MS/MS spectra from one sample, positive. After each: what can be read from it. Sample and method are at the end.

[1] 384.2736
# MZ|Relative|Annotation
57.0695|6|C4H9+
59.0488|5|C3H7O+
117.0542|100|C5H9O3+
121.0643|10|C8H9O+
133.0643|10|C9H9O+
135.0799|5|C9H11O+
149.0598|2|
149.0956|16|C10H13O+
165.0907|3|
177.0906|9|C11H13O2+
233.1901|4|C16H25O+ (C5H13NO4 lost)
255.1220|6|C13H19O5+ (C8H19N lost)
Assignment: Ion formula C21H38NO5+; adduct and structure open. Class: Benzene and substituted derivatives. Confidence 1.00. RT 19.9 min.

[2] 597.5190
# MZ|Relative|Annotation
70.0648|24|C4H8N+
97.0758|2|
97.1010|2|
115.0862|100|C5H11N2O+
116.0701|15|C5H10NO2+
121.1011|2|
133.0962|7|C5H13N2O2+
141.0653|2|
159.0769|3|
209.1892|4|C14H25O+
277.2632|2|
305.2585|7|C19H33N2O+
323.2681|7|C19H35N2O2+
324.2526|9|C19H34NO3+
337.2857|3|
338.2693|3|
341.2798|2|
351.3005|2|
352.2837|5|C21H38NO3+
Assignment: Ion C35H69N2O5+, likely [M+H]+ of C35H68N2O5; structure open. Class: Carboxylic acids and derivatives. Confidence 0.98. RT 20.1 min.
Possible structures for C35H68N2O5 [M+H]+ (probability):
CCCCCCCCCCCCCCCC(=O)OC(CCCCCCCCCCC)CC(=O)NC(CCCN)C(=O)O (in silico): 0.17
CCCCCCCCCCCCCCCC(=O)OC(CCCCCC)CCCCCCC(=O)NC(CCCN)C(=O)O: 0.13
something else: 0.70

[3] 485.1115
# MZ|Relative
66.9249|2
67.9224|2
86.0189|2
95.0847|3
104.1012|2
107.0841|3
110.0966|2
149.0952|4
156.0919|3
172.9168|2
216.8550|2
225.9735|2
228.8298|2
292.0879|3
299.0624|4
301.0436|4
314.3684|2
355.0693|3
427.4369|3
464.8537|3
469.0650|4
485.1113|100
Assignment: Not annotated. RT 20.3 min.

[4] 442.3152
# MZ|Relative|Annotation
57.0696|2|
59.0488|7|C3H7O+
71.0851|12|C5H11+
85.1008|9|C6H13+
87.0436|8|C4H7O2+
117.0542|100|C5H9O3+
121.0644|15|C8H9O+
135.0801|6|C9H11O+
147.0804|3|
165.0906|10|C10H13O2+
247.2050|13|C17H27O+ (C7H17NO5 lost)
291.2312|6|C19H31O2+ (C5H13NO4 lost)
Assignment: Ion formula C24H44NO6+; adduct and structure open. Class: Phenol ethers. Confidence 1.00. RT 20.4 min.

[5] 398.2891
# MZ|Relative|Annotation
57.0696|4|C4H9+
59.0489|6|C3H7O+
71.0852|17|C5H11+
85.1009|14|C6H13+
117.0543|100|C5H9O3+
121.0646|10|C8H9O+
133.0646|11|C9H9O+
135.0802|6|C9H11O+
149.0599|2|
149.0958|16|C10H13O+
165.0909|2|
177.0908|8|C11H13O2+
247.2054|4|C17H27O+ (C5H13NO4 lost)
255.1224|3|
Assignment: Ion formula C22H40NO5+; adduct and structure open. Class: Phenol ethers. Confidence 1.00. RT 20.4 min.

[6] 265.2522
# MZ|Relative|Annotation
67.0540|13|C5H7+ (C13H26O lost)
69.0696|29|C5H9+ (C13H24O lost)
71.0851|7|C5H11+ (C13H22O lost)
81.0695|28|C6H9+ (C12H24O lost)
83.0852|42|C6H11+ (C12H22O lost)
85.1011|10|C6H13+ (C12H20O lost)
93.0696|8|C7H9+ (C11H24O lost)
95.0852|44|C7H11+ (C11H22O lost)
97.0642|8|C6H9O+ (C12H24 lost)
97.1008|42|C7H13+ (C11H20O lost)
107.0853|14|C8H11+ (C10H22O lost)
109.1008|35|C8H13+ (C10H20O lost)
111.0800|11|C7H11O+ (C11H22 lost)
111.1165|18|C8H15+ (C10H18O lost)
121.1009|26|C9H13+ (C9H20O lost)
122.0712|10|
123.1163|16|C9H15+ (C9H18O lost)
135.1166|31|C10H15+ (C8H18O lost)
137.1319|8|C10H17+ (C8H16O lost)
139.1109|7|C9H15O+ (C9H18 lost)
149.0228|6|
149.1324|24|C11H17+ (C7H16O lost)
151.1474|8|C11H19+ (C7H14O lost)
163.1479|14|C12H19+ (C6H14O lost)
177.1625|9|C13H21+ (C5H12O lost)
191.1783|8|C14H23+ (C4H10O lost)
247.2416|39|C18H31+ (H2O lost)
265.2521|100|C18H33O+ (precursor)
Assignment: Ion formula C18H33O+; adduct and structure open. Confidence 1.00. RT 20.7 min.

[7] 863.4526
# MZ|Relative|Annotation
69.9230|2|
102.0565|2|
124.1419|2|
130.8274|3|
172.1925|2|
288.8369|2|
315.0531|2|C7H16NaO12+
319.9795|2|
365.1548|4|
393.1493|3|
393.2346|3|
395.2183|10|C23H32NaO4+
490.6600|2|
493.2856|2|
521.2843|6|
536.9397|2|
585.9709|2|
691.4135|3|
693.3945|18|C39H58NaO9+ (C8H10O4 lost)
694.3976|7|
735.4022|7|
736.4055|4|
737.3841|41|C40H58NaO11+ (C7H10O2 lost)
738.3903|18|
760.2532|2|
768.7288|2|
819.4705|3|
863.4521|100|C47H68NaO13+ (precursor)
Assignment: Ion C47H68NaO13+, likely [M+Na]+ of C47H68O13; structure open. Another ion of the same compound would help confirm this. Confidence 0.92. RT 21.0 min.

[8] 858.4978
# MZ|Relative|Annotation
93.0692|22|C7H9+
105.0691|21|C8H9+
107.0854|24|C8H11+
121.0636|21|C8H9O+
131.0858|28|C10H11+
133.1012|44|C10H13+
135.0797|20|C9H11O+
139.0751|61|C8H11O2+
145.1013|23|C11H13+
149.0959|50|C10H13O+
151.0744|19|C9H11O2+
157.1006|23|C12H13+
159.1158|21|C12H15+
165.0908|38|C10H13O2+
167.1060|37|C10H15O2+
169.1213|23|C10H17O2+
173.0948|21|C12H13O+
177.0908|44|C11H13O2+
191.1065|25|C12H15O2+
195.1013|100|C11H15O3+
209.1162|26|C12H17O3+
213.1115|97|C11H17O4+
231.1365|20|C15H19O2+
239.1425|31|C17H19O+
241.1579|21|C17H21O+
257.1534|41|C17H21O2+
259.1682|21|C17H23O2+
335.1453|28|
Assignment: Ion C47H72NO13+, likely [M+NH4]+ of C47H68O13; structure open. Confidence 0.95. RT 21.0 min.

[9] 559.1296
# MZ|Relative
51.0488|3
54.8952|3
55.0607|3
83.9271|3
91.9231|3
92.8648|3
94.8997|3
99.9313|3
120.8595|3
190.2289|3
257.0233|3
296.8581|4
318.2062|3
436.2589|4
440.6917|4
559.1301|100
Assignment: Not annotated. RT 21.1 min.

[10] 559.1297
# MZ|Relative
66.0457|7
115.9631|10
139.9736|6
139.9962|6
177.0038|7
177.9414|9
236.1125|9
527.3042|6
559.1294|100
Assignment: No annotation. RT 21.1 min.

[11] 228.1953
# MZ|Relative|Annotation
67.0539|15|C5H7+ (C8H19NO2 lost)
69.0697|11|C5H9+ (C8H17NO2 lost)
81.0695|34|C6H9+ (C7H17NO2 lost)
83.0852|34|C6H11+ (C7H15NO2 lost)
85.0645|5|C5H9O+ (C8H17NO lost)
93.0696|9|C7H9+ (C6H17NO2 lost)
95.0852|100|C7H11+ (C6H15NO2 lost)
97.0645|6|C6H9O+ (C7H17NO lost)
97.1009|24|C7H13+ (C6H13NO2 lost)
105.0694|4|C8H9+ (C5H17NO2 lost)
107.0853|8|C8H11+ (C5H15NO2 lost)
109.1009|71|C8H13+ (C5H13NO2 lost)
111.0802|11|C7H11O+ (C6H15NO lost)
119.0853|15|C9H11+ (C4H15NO2 lost)
121.1010|6|C9H13+ (C4H13NO2 lost)
123.1164|14|C9H15+ (C4H11NO2 lost)
133.1009|20|C10H13+ (C3H13NO2 lost)
135.1162|4|C10H15+ (C3H11NO2 lost)
137.0959|8|
147.1168|11|C11H15+ (C2H11NO2 lost)
149.1323|9|C11H17+ (C2H9NO2 lost)
151.1116|5|C10H15O+ (C3H11NO lost)
151.1479|11|C11H19+ (C2H7NO2 lost)
165.1644|4|
175.1479|49|C13H19+ (2 H2O + NH3 lost)
193.1584|15|C13H21O+ (H2O + NH3 lost)
210.1849|43|C13H24NO+ (H2O lost)
228.1971|9|C13H26NO2+ (precursor)
Assignment: Ion formula C13H26NO2+; adduct and structure open. Class: Fatty Acyls. Confidence 1.00. RT 21.2 min.

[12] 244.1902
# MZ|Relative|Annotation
55.0538|6|C4H7+ (C9H19NO3 lost)
69.0696|19|C5H9+ (C8H17NO3 lost)
71.0849|6|C5H11+ (C8H15NO3 lost)
79.0535|5|C6H7+ (C7H19NO3 lost)
81.0695|36|C6H9+ (C7H17NO3 lost)
83.0851|55|C6H11+ (C7H15NO3 lost)
85.0641|5|C5H9O+ (C8H17NO2 lost)
93.0694|10|C7H9+ (C6H17NO3 lost)
95.0851|25|C7H11+ (C6H15NO3 lost)
97.0646|13|C6H9O+ (C7H17NO2 lost)
97.1008|74|C7H13+ (C6H13NO3 lost)
99.0796|6|C6H11O+ (C7H15NO2 lost)
107.0852|28|C8H11+ (C5H15NO3 lost)
109.1008|9|C8H13+ (C5H13NO3 lost)
111.0802|14|C7H11O+ (C6H15NO2 lost)
111.1165|14|C8H15+ (C5H11NO3 lost)
114.0903|6|C6H12NO+ (C7H14O2 lost)
121.1009|39|C9H13+ (C4H13NO3 lost)
123.1159|6|C9H15+ (C4H11NO3 lost)
125.0957|12|C8H13O+ (C5H13NO2 lost)
133.1001|5|C10H13+ (C3H13NO3 lost)
135.1167|9|C10H15+ (C3H11NO3 lost)
139.1106|6|C9H15O+ (C4H11NO2 lost)
163.1478|100|C12H19+ (CH7NO3 lost)
181.1582|51|C12H21O+ (CH5NO2 lost)
198.1850|8|C12H24NO+ (CH2O2 lost)
209.1525|5|C13H21O2+ (H2O + NH3 lost)
229.0990|6|
Assignment: Ion formula C13H26NO3+; adduct and structure open. Confidence 1.00. RT 21.2 min.

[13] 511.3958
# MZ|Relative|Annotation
366.2542|1|
399.2705|16|C20H40NaO6+ (C8H16 lost)
400.2750|2|
511.3959|100|C28H56NaO6+ (precursor)
Assignment: Ion formula C28H56NaO6+; adduct and structure open. Confidence 0.95. RT 21.3 min.

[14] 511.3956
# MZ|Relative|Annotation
353.2143|1|
399.2709|15|C20H40NaO6+ (C8H16 lost)
400.2716|2|
511.3962|100|C28H56NaO6+ (precursor)
Assignment: Ion formula C28H56NaO6+; adduct and structure open. Confidence 0.98. RT 21.4 min.

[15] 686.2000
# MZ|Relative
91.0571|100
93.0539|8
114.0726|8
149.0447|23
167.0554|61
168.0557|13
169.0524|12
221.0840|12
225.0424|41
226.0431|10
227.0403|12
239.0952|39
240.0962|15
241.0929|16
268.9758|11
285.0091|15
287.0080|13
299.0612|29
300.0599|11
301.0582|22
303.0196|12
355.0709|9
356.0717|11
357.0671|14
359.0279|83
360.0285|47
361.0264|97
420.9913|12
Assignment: No confident match or formula. RT 21.5 min.

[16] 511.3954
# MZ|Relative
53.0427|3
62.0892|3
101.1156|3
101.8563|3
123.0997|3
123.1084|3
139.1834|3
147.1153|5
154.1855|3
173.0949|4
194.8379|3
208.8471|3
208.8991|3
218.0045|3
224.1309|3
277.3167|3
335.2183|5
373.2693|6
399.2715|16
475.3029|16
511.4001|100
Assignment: Unassigned. RT 21.5 min.

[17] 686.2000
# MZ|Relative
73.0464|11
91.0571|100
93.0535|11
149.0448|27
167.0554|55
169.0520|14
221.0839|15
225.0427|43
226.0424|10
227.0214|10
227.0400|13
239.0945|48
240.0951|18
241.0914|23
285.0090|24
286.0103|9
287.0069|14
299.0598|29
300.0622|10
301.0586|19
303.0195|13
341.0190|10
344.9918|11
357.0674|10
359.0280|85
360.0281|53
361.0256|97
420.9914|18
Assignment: Unassigned. RT 21.5 min.

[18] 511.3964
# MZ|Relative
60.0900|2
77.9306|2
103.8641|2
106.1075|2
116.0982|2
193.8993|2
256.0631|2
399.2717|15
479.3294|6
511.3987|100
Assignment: No annotation. RT 21.6 min.

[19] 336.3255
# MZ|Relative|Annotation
67.0540|24|C5H7+
69.0697|32|C5H9+
81.0695|67|C6H9+
83.0852|54|C6H11+
95.0852|83|C7H11+
97.1008|55|C7H13+
107.0851|17|C8H11+
109.1008|68|C8H13+
111.0803|17|C7H11O+
111.1167|31|C8H15+
114.0909|30|C6H12NO+
119.0849|18|C9H11+
121.1008|38|C9H13+
123.1166|51|C9H15+
125.0953|19|C8H13O+
128.1065|31|C7H14NO+
133.1007|32|C10H13+
135.1166|33|C10H15+
137.1323|27|C10H17+ (C12H25NO lost)
147.1169|17|C11H15+ (C11H27NO lost)
149.1325|32|C11H17+ (C11H25NO lost)
161.1321|25|C12H17+ (C10H25NO lost)
163.1479|20|C12H19+ (C10H23NO lost)
175.1480|21|C13H19+ (C9H23NO lost)
189.1626|17|
301.2887|68|C22H37+ (H2O + NH3 lost)
319.2992|100|C22H39O+ (NH3 lost)
336.3260|35|C22H42NO+ (precursor)
Assignment: Ion C22H42NO+, likely [M+H]+ of C22H41NO; structure open. Confidence 0.94. RT 21.6 min.

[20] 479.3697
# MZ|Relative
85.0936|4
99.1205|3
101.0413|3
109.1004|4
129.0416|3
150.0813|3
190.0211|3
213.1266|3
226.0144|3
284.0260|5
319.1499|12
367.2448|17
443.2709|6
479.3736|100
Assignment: No annotation. RT 21.6 min.

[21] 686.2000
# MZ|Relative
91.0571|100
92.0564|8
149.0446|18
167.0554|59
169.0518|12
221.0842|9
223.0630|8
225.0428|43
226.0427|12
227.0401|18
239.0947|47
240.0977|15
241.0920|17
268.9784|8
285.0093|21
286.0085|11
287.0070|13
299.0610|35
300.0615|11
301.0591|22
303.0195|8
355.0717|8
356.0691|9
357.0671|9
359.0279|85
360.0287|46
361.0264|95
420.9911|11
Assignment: Unassigned. RT 21.7 min.

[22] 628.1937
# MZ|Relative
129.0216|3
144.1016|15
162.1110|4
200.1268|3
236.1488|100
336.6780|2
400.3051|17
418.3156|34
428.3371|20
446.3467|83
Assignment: No confident match or formula. RT 21.7 min.

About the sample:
Source given for the study: environmental samples
Instrument: Q Exactive
Preparation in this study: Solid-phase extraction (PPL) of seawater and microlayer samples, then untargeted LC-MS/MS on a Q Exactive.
Sample metadata: material: dissolved organic matter; setting: seaspray mesocosm; extract: solid-phase extraction (PPL)
Dataset: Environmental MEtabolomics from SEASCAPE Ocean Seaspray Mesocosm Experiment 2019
